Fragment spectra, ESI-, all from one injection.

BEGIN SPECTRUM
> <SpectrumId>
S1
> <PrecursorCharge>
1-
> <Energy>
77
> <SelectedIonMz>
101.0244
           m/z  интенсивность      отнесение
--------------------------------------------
        44.998             53 CHO2- (C3H4O lost)
        55.019             97 C3H3O- (CH2O2 lost)
        55.945             44
        57.035            403 C3H5O- (CO2 lost)
        59.014            111 C2H3O2- (C2H2O lost)
        61.988             95
        71.014            178 C3H3O2- (CH2O lost)
        73.030            198 C3H5O2- (CO lost)
        73.041             56
       101.024            999 C4H5O3- (precursor)
END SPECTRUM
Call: Ion formula C4H5O3-; adduct and structure open. Retention 317 s.

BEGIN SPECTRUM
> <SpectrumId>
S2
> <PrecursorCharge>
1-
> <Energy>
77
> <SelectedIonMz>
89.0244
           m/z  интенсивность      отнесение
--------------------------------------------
        41.003             37 C2HO- (CH4O2 lost)
        43.019            142 C2H3O- (CH2O2 lost)
        59.014            355 C2H3O2- (CH2O lost)
        87.009              8
        89.024            999 C3H5O3- (precursor)
END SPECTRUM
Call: Ion formula C3H5O3-; adduct and structure open. Retention 318 s.

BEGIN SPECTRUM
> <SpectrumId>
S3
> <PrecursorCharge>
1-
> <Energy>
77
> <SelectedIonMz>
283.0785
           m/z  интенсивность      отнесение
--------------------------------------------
        59.014            229      C2H3O2-
        61.988            999
       157.036             34
       201.026            237 C4H9O9- (C4H6N2 lost)
END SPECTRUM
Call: Precursor ion composition C8H15N2O9-; no structure assigned. Retention 318 s.

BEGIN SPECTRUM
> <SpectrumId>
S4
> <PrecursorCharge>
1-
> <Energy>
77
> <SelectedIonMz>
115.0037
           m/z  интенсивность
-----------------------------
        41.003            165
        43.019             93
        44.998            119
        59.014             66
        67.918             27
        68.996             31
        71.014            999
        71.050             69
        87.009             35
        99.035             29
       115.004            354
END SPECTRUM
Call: Unknown. Retention 318 s.

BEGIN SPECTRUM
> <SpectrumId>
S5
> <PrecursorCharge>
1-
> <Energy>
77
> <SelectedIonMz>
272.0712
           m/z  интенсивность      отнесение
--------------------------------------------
        58.996             50       C2H3S-
        61.988             74
        74.025            251     C2H4NO2-
        82.030            112      C4H4NO-
        86.991             35
       109.077             61      C6H9N2-
       111.056             85     C5H7N2O-
       116.018             74     C4H6NOS-
       125.072             37
       135.057             51     C7H7N2O-
       137.072            202     C7H9N2O-
       148.028             41
       160.007            209    C5H6NO3S-
       163.051             97    C8H7N2O2-
       194.093            227 C9H12N3O2- (CH2O2S lost)
       226.084            119 C9H12N3O4- (CH2S lost)
       238.083            999 C10H12N3O4- (H2S lost)
       272.072             53 C10H14N3O4S- (precursor)
END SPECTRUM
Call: Ion formula C10H14N3O4S-; adduct and structure open. Retention 318 s.

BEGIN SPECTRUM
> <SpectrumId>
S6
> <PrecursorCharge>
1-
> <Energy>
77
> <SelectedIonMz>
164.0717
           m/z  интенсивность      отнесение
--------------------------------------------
        61.988             22
        72.009            341 C2H2NO2- (C7H8 lost)
        90.010             37
       119.050             23
       121.030             35
       134.024            120
       147.045            999 C9H7O2- (NH3 lost)
       164.072            850 C9H10NO2- (precursor)
END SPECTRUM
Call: Ion formula C9H10NO2-; adduct and structure open. Class: Carboxylic acids and derivatives. Possibly formed in the source. Retention 319 s.

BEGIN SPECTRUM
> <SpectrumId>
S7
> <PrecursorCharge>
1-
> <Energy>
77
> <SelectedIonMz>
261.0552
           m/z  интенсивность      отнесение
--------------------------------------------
        58.030            186      C2H4NO-
        61.988            217
        74.025            745     C2H4NO2-
        87.056            403     C3H7N2O-
        96.046            243      C5H6NO-
        99.057            388     C4H7N2O-
       112.040            238     C5H6NO2-
       112.077            227     C6H10NO-
       113.036            226    C4H5N2O2-
       124.041            191     C6H6NO2-
       127.051            261    C5H7N2O2-
       133.051            156      C5H9O4-
       140.072            360    C7H10NO2-
       155.083            999   C7H11N2O2-
       165.067            665 C8H9N2O2- (CH4O3S lost)
       169.062            157 C7H9N2O3- (C2H4O2S lost)
       183.077            789 C8H11N2O3- (CH2O2S lost)
       227.068            490 C9H11N2O5- (H2S lost)
END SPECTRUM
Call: Ion formula C9H13N2O5S-; adduct and structure open. Class: Carboxylic acids and derivatives. Retention 319 s.

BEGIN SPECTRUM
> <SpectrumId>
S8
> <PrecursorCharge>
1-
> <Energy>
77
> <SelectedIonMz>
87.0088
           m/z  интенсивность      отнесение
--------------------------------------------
        41.003             96 C2HO- (CH2O2 lost)
        43.019            118 C2H3O- (CO2 lost)
        51.974             37
        59.014             40 C2H3O2- (CO lost)
        87.009            999 C3H3O3- (precursor)
END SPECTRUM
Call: Ion formula C3H3O3-; adduct and structure open. Possibly formed in the source. Retention 319 s.

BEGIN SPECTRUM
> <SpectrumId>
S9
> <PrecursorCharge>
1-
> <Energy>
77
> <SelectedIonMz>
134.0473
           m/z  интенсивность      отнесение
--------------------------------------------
        65.015             23 C3HN2- (C2H3N3 lost)
        68.025              6
        92.025             33 C4H2N3- (CH2N2 lost)
       107.036            110 C4H3N4- (HCN lost)
       134.047            999 C5H4N5- (precursor)
END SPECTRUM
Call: [M-H]- of C5H5N5: Adenine, Nc1nc[nH]c2ncnc1-2. Retention 319 s.
Possible structures for C5H5N5 [M-H]- (probability): 0.95 Adenine, Nc1nc[nH]c2ncnc1-2 | 0.05 other

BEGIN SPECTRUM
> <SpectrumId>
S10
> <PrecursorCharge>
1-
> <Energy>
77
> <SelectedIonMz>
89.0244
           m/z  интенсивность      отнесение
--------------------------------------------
        41.003             40 C2HO- (CH4O2 lost)
        43.019            163 C2H3O- (CH2O2 lost)
        59.014            127 C2H3O2- (CH2O lost)
        71.014              7 C3H3O2- (H2O lost)
        87.009              8
        89.024            999 C3H5O3- (precursor)
END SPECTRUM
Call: Ion formula C3H5O3-; adduct and structure open. Retention 322 s.

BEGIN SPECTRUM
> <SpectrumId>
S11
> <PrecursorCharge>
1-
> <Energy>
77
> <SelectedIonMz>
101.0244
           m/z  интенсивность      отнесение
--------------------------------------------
        47.899             54
        55.019            126 C3H3O- (CH2O2 lost)
        56.055             57
        57.035            406 C3H5O- (CO2 lost)
        59.014            140 C2H3O2- (C2H2O lost)
        71.014            183 C3H3O2- (CH2O lost)
        73.030            173 C3H5O2- (CO lost)
        78.914             54
        91.081             57
       101.025            999 C4H5O3- (precursor)
END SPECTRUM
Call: Ion formula C4H5O3-; adduct and structure open. Retention 322 s.

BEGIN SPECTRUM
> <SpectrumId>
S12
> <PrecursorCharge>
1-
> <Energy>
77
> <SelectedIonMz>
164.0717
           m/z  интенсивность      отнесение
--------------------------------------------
        47.072             33
        61.988             59
        72.009            365 C2H2NO2- (C7H8 lost)
       117.021             50
       119.050             38 C8H7O- (CH3NO lost)
       121.030             47 C7H5O2- (C2H5N lost)
       134.024            249
       147.045            999 C9H7O2- (NH3 lost)
       148.049             40
       164.072            742 C9H10NO2- (precursor)
END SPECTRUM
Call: Putatively Phenylalanine (C9H11NO2, [M-H]-): NC(Cc1ccccc1)C(=O)O. Retention 323 s.

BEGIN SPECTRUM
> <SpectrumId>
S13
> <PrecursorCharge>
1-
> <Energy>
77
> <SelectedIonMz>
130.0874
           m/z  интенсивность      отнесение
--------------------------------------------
        41.999             17 CNO- (C5H12O lost)
        42.010              6
        44.998              9 CHO2- (C5H11N lost)
        48.951              8
        58.030             41 C2H4NO- (C4H8O lost)
        61.988              7
        86.025            110 C3H4NO2- (C3H8 lost)
        88.040             27 C3H6NO2- (C3H6 lost)
       118.908              8
       130.087            999 C6H12NO2- (precursor)
END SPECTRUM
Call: Ion formula C6H12NO2-; adduct and structure open. Possibly formed in the source. Retention 323 s.

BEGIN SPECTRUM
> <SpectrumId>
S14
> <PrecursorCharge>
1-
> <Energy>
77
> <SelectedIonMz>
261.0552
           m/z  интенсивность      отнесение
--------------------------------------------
        74.025            890     C2H4NO2-
        87.057            347     C3H7N2O-
        96.046            357      C5H6NO-
        97.041            281     C4H5N2O-
        98.025            276     C4H4NO2-
        99.057            336     C4H7N2O-
       112.041            391     C5H6NO2-
       112.077            244     C6H10NO-
       113.036            278    C4H5N2O2-
       127.052            293    C5H7N2O2-
       137.072            211     C7H9N2O-
       140.072            475    C7H10NO2-
       143.046            220    C5H7N2O3-
       155.083            999   C7H11N2O2-
       165.067            804 C8H9N2O2- (CH4O3S lost)
       183.078            880 C8H11N2O3- (CH2O2S lost)
       215.068            212 C8H11N2O5- (CH2S lost)
       227.068            694 C9H11N2O5- (H2S lost)
END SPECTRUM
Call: Ion formula C9H13N2O5S-; adduct and structure open. Class: Carboxylic acids and derivatives. Retention 323 s.

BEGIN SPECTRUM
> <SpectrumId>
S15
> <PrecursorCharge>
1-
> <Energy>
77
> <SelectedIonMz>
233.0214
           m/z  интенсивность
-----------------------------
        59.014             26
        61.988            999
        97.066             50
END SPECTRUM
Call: No confident match or formula. Retention 323 s.

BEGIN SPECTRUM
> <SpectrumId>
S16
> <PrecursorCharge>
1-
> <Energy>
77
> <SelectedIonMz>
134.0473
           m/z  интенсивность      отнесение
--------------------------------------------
        65.015             25 C3HN2- (C2H3N3 lost)
        92.026             30 C4H2N3- (CH2N2 lost)
       107.036            101 C4H3N4- (HCN lost)
       134.047            999 C5H4N5- (precursor)
END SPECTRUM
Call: [M-H]- of C5H5N5: Adenine, Nc1nc[nH]c2ncnc1-2. Retention 324 s.
Possible structures for C5H5N5 [M-H]- (probability): 0.95 Adenine, Nc1nc[nH]c2ncnc1-2 | 0.05 other

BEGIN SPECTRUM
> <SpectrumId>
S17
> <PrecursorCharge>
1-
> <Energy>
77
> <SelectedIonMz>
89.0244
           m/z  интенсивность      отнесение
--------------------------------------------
        41.003             37 C2HO- (CH4O2 lost)
        43.019            131 C2H3O- (CH2O2 lost)
        59.014            423 C2H3O2- (CH2O lost)
        89.024            999 C3H5O3- (precursor)
END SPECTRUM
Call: Ion formula C3H5O3-; adduct and structure open. Retention 326 s.

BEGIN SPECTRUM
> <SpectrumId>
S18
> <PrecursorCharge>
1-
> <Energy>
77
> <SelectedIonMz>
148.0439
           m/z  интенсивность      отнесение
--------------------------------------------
        46.996            999        CH3S-
       100.040             32
       103.957             68
       148.044             59 C5H10NO2S- (precursor)
END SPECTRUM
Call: [M-H]- of C5H11NO2S: Methionine, CSCCC(N)C(=O)O. Class: Carboxylic acids and derivatives. Retention 327 s.
Possible structures for C5H11NO2S [M-H]- (probability): 0.90 Methionine, CSCCC(N)C(=O)O | 0.10 other

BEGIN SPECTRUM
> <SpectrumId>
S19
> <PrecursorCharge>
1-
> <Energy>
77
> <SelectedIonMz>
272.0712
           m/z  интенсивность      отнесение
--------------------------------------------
        54.900             35
        58.996             49       C2H3S-
        61.988            804
        74.025            292     C2H4NO2-
        82.030            100      C4H4NO-
        95.062             45      C5H7N2-
       109.078             37
       111.057             91     C5H7N2O-
       116.018             52     C4H6NOS-
       137.072            179     C7H9N2O-
       160.008            173    C5H6NO3S-
       163.051             67    C8H7N2O2-
       187.918             38
       194.093            215 C9H12N3O2- (CH2O2S lost)
       226.083             98 C9H12N3O4- (CH2S lost)
       238.084            999 C10H12N3O4- (H2S lost)
       272.072             58 C10H14N3O4S- (precursor)
END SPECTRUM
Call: Ion formula C10H14N3O4S-; adduct and structure open. Retention 327 s.

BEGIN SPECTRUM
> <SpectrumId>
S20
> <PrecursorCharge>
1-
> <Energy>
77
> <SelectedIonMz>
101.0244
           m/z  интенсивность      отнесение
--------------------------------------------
        55.019            178 C3H3O- (CH2O2 lost)
        55.043             85
        57.035            433 C3H5O- (CO2 lost)
        59.014            143 C2H3O2- (C2H2O lost)
        61.988             85
        71.014            197 C3H3O2- (CH2O lost)
        73.030            154 C3H5O2- (CO lost)
        88.967             78
       101.024            999 C4H5O3- (precursor)
END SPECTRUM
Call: Ion formula C4H5O3-; adduct and structure open. Retention 327 s.

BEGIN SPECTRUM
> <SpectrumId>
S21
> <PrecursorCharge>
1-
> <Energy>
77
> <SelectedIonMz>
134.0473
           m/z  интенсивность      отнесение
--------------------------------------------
        65.014             21 C3HN2- (C2H3N3 lost)
        68.025              6
        92.025             27 C4H2N3- (CH2N2 lost)
       107.036            110 C4H3N4- (HCN lost)
       134.047            999 C5H4N5- (precursor)
END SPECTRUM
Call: Ion formula C5H4N5-; adduct and structure open. Retention 328 s.

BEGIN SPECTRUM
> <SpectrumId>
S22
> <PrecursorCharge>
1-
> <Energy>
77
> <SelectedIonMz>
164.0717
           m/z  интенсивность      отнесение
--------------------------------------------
        61.988             65
        72.009            361 C2H2NO2- (C7H8 lost)
       117.021             47
       120.046             67 C7H6NO- (C2H4O lost)
       121.030             50 C7H5O2- (C2H5N lost)
       132.110             59
       134.024            338
       147.045            999 C9H7O2- (NH3 lost)
       164.072            654 C9H10NO2- (precursor)
END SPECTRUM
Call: Ion formula C9H10NO2-; adduct and structure open. Possibly formed in the source. Retention 328 s.

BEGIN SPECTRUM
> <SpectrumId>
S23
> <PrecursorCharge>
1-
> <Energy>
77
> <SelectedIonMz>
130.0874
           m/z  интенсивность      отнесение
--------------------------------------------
        41.999             41 CNO- (C5H12O lost)
        58.030             72 C2H4NO- (C4H8O lost)
        75.973             17
        86.025            158 C3H4NO2- (C3H8 lost)
        88.040             44 C3H6NO2- (C3H6 lost)
        96.042             17
       102.976             17
       130.087            999 C6H12NO2- (precursor)
END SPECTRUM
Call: Ion formula C6H12NO2-; adduct and structure open. Class: Carboxylic acids and derivatives. Possibly formed in the source. Retention 328 s.

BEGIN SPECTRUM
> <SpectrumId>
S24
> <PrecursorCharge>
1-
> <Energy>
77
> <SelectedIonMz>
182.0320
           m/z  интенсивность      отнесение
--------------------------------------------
        41.999            855         CNO-
        61.988            388
        69.009            690      C2HN2O-
        96.020            999 C3H2N3O- (C2H2N2O2 lost)
       111.031            216
       112.015            198 C3H2N3O2- (C2H2N2O lost)
       124.008            201
       139.026            929 C4H3N4O2- (HNCO lost)
       148.069            112
       171.932            124
END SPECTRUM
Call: Ion formula C5H4N5O3-; adduct and structure open. Retention 329 s.

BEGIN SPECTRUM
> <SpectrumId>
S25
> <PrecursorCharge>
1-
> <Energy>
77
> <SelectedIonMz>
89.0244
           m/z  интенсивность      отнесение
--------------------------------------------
        41.003             39 C2HO- (CH4O2 lost)
        43.019            172 C2H3O- (CH2O2 lost)
        59.014             45 C2H3O2- (CH2O lost)
        71.014              8 C3H3O2- (H2O lost)
        87.009              6
        89.024            999 C3H5O3- (precursor)
END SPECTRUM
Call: Ion formula C3H5O3-; adduct and structure open. Retention 330 s.

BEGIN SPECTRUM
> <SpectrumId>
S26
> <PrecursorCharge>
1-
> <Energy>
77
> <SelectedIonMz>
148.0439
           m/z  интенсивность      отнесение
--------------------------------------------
        46.996            999        CH3S-
        61.988             48
       100.041             27
       103.957            161
       148.044             66 C5H10NO2S- (precursor)
END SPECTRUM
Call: [M-H]- of C5H11NO2S: Methionine, CSCCC(N)C(=O)O. Retention 331 s.
Possible structures for C5H11NO2S [M-H]- (probability): 0.90 Methionine, CSCCC(N)C(=O)O | 0.10 other

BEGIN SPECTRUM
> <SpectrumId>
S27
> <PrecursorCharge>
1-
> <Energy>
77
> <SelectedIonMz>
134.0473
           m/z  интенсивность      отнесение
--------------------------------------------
        65.015             21 C3HN2- (C2H3N3 lost)
        68.025              7
        92.025             26 C4H2N3- (CH2N2 lost)
       107.036            108 C4H3N4- (HCN lost)
       134.047            999 C5H4N5- (precursor)
END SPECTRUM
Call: Ion formula C5H4N5-; adduct and structure open. Retention 332 s.

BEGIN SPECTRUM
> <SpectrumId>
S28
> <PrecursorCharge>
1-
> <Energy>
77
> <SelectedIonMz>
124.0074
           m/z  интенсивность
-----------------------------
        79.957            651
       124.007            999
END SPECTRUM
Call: [M-H]- of C2H7NO3S: Taurine, NCCS(=O)(=O)O. Retention 333 s.
Possible structures for C2H7NO3S [M-H]- (probability): 0.97 Taurine, NCCS(=O)(=O)O | 0.03 other

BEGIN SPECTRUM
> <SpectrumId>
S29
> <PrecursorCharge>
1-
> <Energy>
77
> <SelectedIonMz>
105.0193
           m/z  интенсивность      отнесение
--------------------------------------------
        44.998            121 CHO2- (C2H4O2 lost)
        48.027             18
        59.014            112 C2H3O2- (CH2O2 lost)
        59.997             33
        72.993            300 C2HO3- (CH4O lost)
        74.954             18
        75.009             63 C2H3O3- (CH2O lost)
        97.112             22
       105.019            999 C3H5O4- (precursor)
END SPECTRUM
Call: Ion formula C3H5O4-; adduct and structure open. Retention 333 s.

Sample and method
Organism: Mus musculus
Acquired on: Thermo orbitrap exploris 240
Preparation in this study: Cells extracted with cold methanol containing D8-Phe, chloroform/water partition, 10-kDa filtration of aqueous phase; HILIC (BEH Amide) Vanquish coupled to Orbitrap Exploris 240, negative mode.
Study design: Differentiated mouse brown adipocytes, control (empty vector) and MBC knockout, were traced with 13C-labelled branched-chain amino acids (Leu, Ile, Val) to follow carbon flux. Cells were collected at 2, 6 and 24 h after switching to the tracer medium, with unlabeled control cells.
Genotype: control (empty vector)
Time: 6 h
Material: differentiated brown adipocytes
Treatment: 13C-labelled BCAA (Leu, Ile, Val) tracer
Project: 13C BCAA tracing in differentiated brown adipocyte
